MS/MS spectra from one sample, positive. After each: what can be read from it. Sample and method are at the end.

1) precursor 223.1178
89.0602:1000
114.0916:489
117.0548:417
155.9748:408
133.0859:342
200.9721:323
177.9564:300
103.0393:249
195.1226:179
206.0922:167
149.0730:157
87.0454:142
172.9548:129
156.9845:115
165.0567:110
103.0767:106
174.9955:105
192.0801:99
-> The ion is C9H19O6+. Possibly formed in the source. RT 63 s.
Assigned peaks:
- m/z 195.1226 C8H19O5+ (CO lost)
- m/z 117.0548 C5H9O3+
- m/z 103.0767 C5H11O2+
- m/z 103.0393 C4H7O3+
- m/z 89.0602 C4H9O2+
- m/z 87.0454 C4H7O2+

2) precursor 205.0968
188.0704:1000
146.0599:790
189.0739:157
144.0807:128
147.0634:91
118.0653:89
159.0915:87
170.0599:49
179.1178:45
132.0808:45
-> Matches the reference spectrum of Tryptophan. Formula C11H12N2O2, ion [M+H]+, structure NC(Cc1c[nH]c2ccccc12)C(=O)O. Could also be O=C(O)CNCc1c[nH]c2ccccc12. (Organoheterocyclic compounds / Indoles and derivatives). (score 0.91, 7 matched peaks). RT 64 s.
Assigned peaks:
- m/z 188.0704 C11H10NO2+ (NH3 lost)
- m/z 170.0599 C11H8NO+ (H2O + NH3 lost)
- m/z 159.0915 C10H11N2+ (CH2O2 lost)
- m/z 146.0599 C9H8NO+ (C2H5NO lost)
- m/z 144.0807 C10H10N+ (CH3NO2 lost)
- m/z 132.0808 C9H10N+ (C2H3NO2 lost)
- m/z 118.0653 C8H8N+ (C3H5NO2 lost)

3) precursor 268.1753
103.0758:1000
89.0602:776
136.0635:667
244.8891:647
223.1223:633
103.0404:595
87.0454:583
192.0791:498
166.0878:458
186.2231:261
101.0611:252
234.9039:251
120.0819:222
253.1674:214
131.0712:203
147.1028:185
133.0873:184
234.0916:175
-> The ion is C11H26NO6+. RT 65 s.
Assigned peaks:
- m/z 166.0878 C9H12NO2+
- m/z 147.1028 C7H15O3+
- m/z 131.0712 C6H11O3+
- m/z 103.0758 C5H11O2+
- m/z 103.0404 C4H7O3+
- m/z 101.0611 C5H9O2+
- m/z 89.0602 C4H9O2+
- m/z 87.0454 C4H7O2+

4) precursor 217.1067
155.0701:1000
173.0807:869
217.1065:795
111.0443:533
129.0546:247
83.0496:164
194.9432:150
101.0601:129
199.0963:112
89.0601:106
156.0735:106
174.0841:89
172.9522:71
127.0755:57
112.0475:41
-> The ion is C10H17O5+. RT 67 s.
Assigned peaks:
- m/z 217.1065 C10H17O5+ (precursor)
- m/z 199.0963 C10H15O4+ (H2O lost)
- m/z 173.0807 C8H13O4+ (C2H4O lost)
- m/z 129.0546 C6H9O3+ (C4H8O2 lost)
- m/z 127.0755 C7H11O2+ (C3H6O3 lost)
- m/z 111.0443 C6H7O2+
- m/z 101.0601 C5H9O2+
- m/z 89.0601 C4H9O2+
- m/z 83.0496 C5H7O+

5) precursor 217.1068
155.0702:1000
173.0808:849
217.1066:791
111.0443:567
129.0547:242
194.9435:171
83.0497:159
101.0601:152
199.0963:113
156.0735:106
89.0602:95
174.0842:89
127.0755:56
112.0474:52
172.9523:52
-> The ion is C10H17O5+. RT 73 s.
Assigned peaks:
- m/z 217.1066 C10H17O5+ (precursor)
- m/z 199.0963 C10H15O4+ (H2O lost)
- m/z 173.0808 C8H13O4+ (C2H4O lost)
- m/z 129.0547 C6H9O3+ (C4H8O2 lost)
- m/z 127.0755 C7H11O2+ (C3H6O3 lost)
- m/z 111.0443 C6H7O2+
- m/z 101.0601 C5H9O2+
- m/z 89.0602 C4H9O2+
- m/z 83.0497 C5H7O+

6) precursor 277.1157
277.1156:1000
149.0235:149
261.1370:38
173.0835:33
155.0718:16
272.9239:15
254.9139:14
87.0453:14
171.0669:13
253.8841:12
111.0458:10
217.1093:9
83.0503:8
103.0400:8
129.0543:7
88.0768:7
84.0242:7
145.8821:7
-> Likely formula C12H18N2O4 ([M+Na]+, ion C12H18N2NaO4+). Class: Benzene and substituted derivatives. This ion alone may not settle the call. RT 76 s.
Assigned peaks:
- m/z 277.1156 C12H18N2NaO4+ (precursor)
- m/z 171.0669 C8H11O4+
- m/z 149.0235 C8H5O3+
- m/z 129.0543 C6H9O3+
- m/z 103.0400 C4H7O3+
- m/z 88.0768 C4H10NO+
- m/z 87.0453 C4H7O2+
- m/z 83.0503 C5H7O+

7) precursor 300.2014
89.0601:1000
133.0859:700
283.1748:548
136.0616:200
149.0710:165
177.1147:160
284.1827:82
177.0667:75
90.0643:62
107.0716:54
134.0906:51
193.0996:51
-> The ion is C12H30NO7+. RT 77 s.
Assigned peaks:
- m/z 283.1748 C12H27O7+ (NH3 lost)
- m/z 107.0716 C4H11O3+
- m/z 89.0601 C4H9O2+

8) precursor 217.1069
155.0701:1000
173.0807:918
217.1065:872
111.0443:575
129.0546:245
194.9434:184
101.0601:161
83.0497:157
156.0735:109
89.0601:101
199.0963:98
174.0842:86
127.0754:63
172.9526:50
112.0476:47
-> The ion is C10H17O5+. RT 79 s.
Assigned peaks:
- m/z 217.1065 C10H17O5+ (precursor)
- m/z 199.0963 C10H15O4+ (H2O lost)
- m/z 173.0807 C8H13O4+ (C2H4O lost)
- m/z 129.0546 C6H9O3+ (C4H8O2 lost)
- m/z 127.0754 C7H11O2+ (C3H6O3 lost)
- m/z 111.0443 C6H7O2+
- m/z 101.0601 C5H9O2+
- m/z 89.0601 C4H9O2+
- m/z 83.0497 C5H7O+

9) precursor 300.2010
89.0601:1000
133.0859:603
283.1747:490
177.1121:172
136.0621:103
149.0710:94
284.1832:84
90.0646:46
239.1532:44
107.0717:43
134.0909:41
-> [M+NH4]+ of C12H26O7: Hexaethylene glycol, OCCOCCOCCOCCOCCOCCO. Class: Organooxygen compounds. RT 83 s.
Chance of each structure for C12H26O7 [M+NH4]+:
- Hexaethylene glycol, OCCOCCOCCOCCOCCOCCO 0.93
- something else 0.07
Assigned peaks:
- m/z 283.1747 C12H27O7+ (NH3 lost)
- m/z 107.0717 C4H11O3+ (*OCCOCCO)
- m/z 89.0601 C4H9O2+ (*CCOCCO)

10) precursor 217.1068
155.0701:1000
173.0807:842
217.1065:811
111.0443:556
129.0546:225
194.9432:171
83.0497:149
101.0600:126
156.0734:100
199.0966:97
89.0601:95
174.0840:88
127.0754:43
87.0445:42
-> The ion is C10H17O5+. RT 85 s.
Assigned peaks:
- m/z 217.1065 C10H17O5+ (precursor)
- m/z 199.0966 C10H15O4+ (H2O lost)
- m/z 173.0807 C8H13O4+ (C2H4O lost)
- m/z 129.0546 C6H9O3+ (C4H8O2 lost)
- m/z 127.0754 C7H11O2+ (C3H6O3 lost)
- m/z 111.0443 C6H7O2+
- m/z 101.0600 C5H9O2+
- m/z 89.0601 C4H9O2+
- m/z 87.0445 C4H7O2+
- m/z 83.0497 C5H7O+

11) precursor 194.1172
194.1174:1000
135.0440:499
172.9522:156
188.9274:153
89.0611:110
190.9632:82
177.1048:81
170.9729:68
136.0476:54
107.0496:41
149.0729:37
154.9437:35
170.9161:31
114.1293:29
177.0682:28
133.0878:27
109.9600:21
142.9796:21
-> The ion is C11H16NO2+. RT 85 s.
Assigned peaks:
- m/z 194.1174 C11H16NO2+ (precursor)
- m/z 135.0440 C8H7O2+ (C3H9N lost)
- m/z 107.0496 C7H7O+ (C4H9NO lost)

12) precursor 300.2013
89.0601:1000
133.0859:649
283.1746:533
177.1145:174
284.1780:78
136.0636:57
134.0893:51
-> [M+NH4]+ of C12H26O7: Hexaethylene glycol, OCCOCCOCCOCCOCCOCCO. Class: Organooxygen compounds. RT 88 s.
Chance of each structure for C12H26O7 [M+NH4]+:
- Hexaethylene glycol, OCCOCCOCCOCCOCCOCCO 0.93
- something else 0.07
Assigned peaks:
- m/z 283.1746 C12H27O7+ (NH3 lost)
- m/z 89.0601 C4H9O2+ (*CCOCCO)

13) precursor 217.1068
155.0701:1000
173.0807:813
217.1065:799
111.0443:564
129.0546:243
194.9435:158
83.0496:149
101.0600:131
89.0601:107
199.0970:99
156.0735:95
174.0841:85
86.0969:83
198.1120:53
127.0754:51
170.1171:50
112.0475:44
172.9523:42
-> The ion is C10H17O5+. RT 91 s.
Assigned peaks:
- m/z 217.1065 C10H17O5+ (precursor)
- m/z 199.0970 C10H15O4+ (H2O lost)
- m/z 173.0807 C8H13O4+ (C2H4O lost)
- m/z 129.0546 C6H9O3+ (C4H8O2 lost)
- m/z 127.0754 C7H11O2+ (C3H6O3 lost)
- m/z 111.0443 C6H7O2+
- m/z 101.0600 C5H9O2+
- m/z 89.0601 C4H9O2+
- m/z 83.0496 C5H7O+

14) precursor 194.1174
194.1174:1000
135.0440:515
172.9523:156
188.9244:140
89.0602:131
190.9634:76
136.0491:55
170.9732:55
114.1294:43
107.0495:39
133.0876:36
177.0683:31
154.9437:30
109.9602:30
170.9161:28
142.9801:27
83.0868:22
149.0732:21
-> The ion is C11H16NO2+. RT 91 s.
Assigned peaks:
- m/z 194.1174 C11H16NO2+ (precursor)
- m/z 135.0440 C8H7O2+ (C3H9N lost)
- m/z 107.0495 C7H7O+ (C4H9NO lost)
- m/z 83.0868 C6H11+

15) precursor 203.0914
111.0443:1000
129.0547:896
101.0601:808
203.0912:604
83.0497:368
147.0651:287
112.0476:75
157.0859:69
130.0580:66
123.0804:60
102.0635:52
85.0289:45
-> Likely formula C9H14O5 ([M+H]+, ion C9H15O5+). RT 96 s.
Chance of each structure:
- 6-(2,3-dihydroxypropoxy)-6-oxohexanoic acid, O=C(O)CCCCC(=O)OCC(O)CO as [M+H-H2O]+ 0.09
- 6-(oxiran-2-ylmethoxy)-6-oxohexanoic acid, O=C(O)CCCCC(=O)OCC1CO1 as [M+H]+ 0.03
- O=C1CCCCC(=O)OCC(O)CO1 as [M+H]+ (in silico) 0.03
- something else 0.85
Assigned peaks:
- m/z 203.0912 C9H15O5+ (precursor)
- m/z 157.0859 C8H13O3+ (CH2O2 lost)
- m/z 147.0651 C6H11O4+ (C3H4O lost)
- m/z 129.0547 C6H9O3+ (C3H6O2 lost)
- m/z 123.0804 C8H11O+ (CH4O4 lost)
- m/z 111.0443 C6H7O2+ (C3H8O3 lost)
- m/z 101.0601 C5H9O2+
- m/z 85.0289 C4H5O2+
- m/z 83.0497 C5H7O+

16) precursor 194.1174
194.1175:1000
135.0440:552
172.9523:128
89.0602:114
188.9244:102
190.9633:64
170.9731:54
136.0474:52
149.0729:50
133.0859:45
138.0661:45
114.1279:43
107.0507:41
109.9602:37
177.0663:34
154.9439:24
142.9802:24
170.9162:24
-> The ion is C11H16NO2+. RT 97 s.
Assigned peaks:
- m/z 194.1175 C11H16NO2+ (precursor)
- m/z 135.0440 C8H7O2+ (C3H9N lost)
- m/z 107.0507 C7H7O+ (C4H9NO lost)

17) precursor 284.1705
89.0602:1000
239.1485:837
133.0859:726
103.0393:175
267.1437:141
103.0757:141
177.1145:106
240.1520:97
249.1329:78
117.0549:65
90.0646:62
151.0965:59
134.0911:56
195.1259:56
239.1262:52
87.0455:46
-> Likely formula C11H22O7 ([M+NH4]+, ion C11H26NO7+). RT 98 s.
Chance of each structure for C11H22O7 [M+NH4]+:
- O=COCCOCCOCCOCCOCCO (in silico) 0.18
- something else 0.82
Assigned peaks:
- m/z 267.1437 C11H23O7+ (NH3 lost)
- m/z 249.1329 C11H21O6+ (H2O + NH3 lost)
- m/z 239.1485 C10H23O6+ (CH3NO lost)
- m/z 151.0965 C6H15O4+
- m/z 117.0549 C5H9O3+
- m/z 103.0757 C5H11O2+
- m/z 103.0393 C4H7O3+
- m/z 89.0602 C4H9O2+
- m/z 87.0455 C4H7O2+

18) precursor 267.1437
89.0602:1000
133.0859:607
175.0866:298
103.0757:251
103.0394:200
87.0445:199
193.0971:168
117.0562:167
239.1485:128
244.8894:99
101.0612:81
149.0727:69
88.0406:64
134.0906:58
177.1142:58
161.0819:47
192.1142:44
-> Likely formula C11H22O7 ([M+H]+, ion C11H23O7+). RT 99 s.
Chance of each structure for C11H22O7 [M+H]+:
- O=COCCOCCOCCOCCOCCO (in silico) 0.11
- something else 0.89
Assigned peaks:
- m/z 239.1485 C10H23O6+ (CO lost)
- m/z 161.0819 C7H13O4+
- m/z 117.0562 C5H9O3+
- m/z 103.0757 C5H11O2+
- m/z 103.0394 C4H7O3+
- m/z 101.0612 C5H9O2+
- m/z 89.0602 C4H9O2+
- m/z 87.0445 C4H7O2+

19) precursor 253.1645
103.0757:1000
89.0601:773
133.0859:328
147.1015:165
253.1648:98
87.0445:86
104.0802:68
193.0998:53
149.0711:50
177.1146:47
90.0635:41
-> Likely formula C11H24O6 ([M+H]+, ion C11H25O6+). Class: Organooxygen compounds. RT 99 s.
Chance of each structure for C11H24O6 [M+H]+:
- 2,5,8,11,14-Pentaoxahexadecan-16-ol, COCCOCCOCCOCCOCCO 0.19
- something else 0.81
Assigned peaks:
- m/z 253.1648 C11H25O6+ (precursor)
- m/z 147.1015 C7H15O3+
- m/z 103.0757 C5H11O2+
- m/z 89.0601 C4H9O2+
- m/z 87.0445 C4H7O2+

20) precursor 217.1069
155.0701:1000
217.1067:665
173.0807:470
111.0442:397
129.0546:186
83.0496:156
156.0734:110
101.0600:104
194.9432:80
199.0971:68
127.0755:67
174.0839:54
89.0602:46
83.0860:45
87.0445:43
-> The ion is C10H17O5+. RT 103 s.
Assigned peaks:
- m/z 217.1067 C10H17O5+ (precursor)
- m/z 199.0971 C10H15O4+ (H2O lost)
- m/z 173.0807 C8H13O4+ (C2H4O lost)
- m/z 129.0546 C6H9O3+ (C4H8O2 lost)
- m/z 127.0755 C7H11O2+ (C3H6O3 lost)
- m/z 111.0442 C6H7O2+
- m/z 101.0600 C5H9O2+
- m/z 89.0602 C4H9O2+
- m/z 87.0445 C4H7O2+
- m/z 83.0860 C6H11+
- m/z 83.0496 C5H7O+

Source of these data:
Species: Homo sapiens
Mass spectrometer: Q Exactive
Preparation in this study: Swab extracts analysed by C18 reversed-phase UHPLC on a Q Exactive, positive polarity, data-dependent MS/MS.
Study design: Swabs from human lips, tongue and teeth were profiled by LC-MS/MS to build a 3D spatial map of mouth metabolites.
Method: C18 RP-UHPLC, Q Exactive, positive mode
Material: mouth swab
Study: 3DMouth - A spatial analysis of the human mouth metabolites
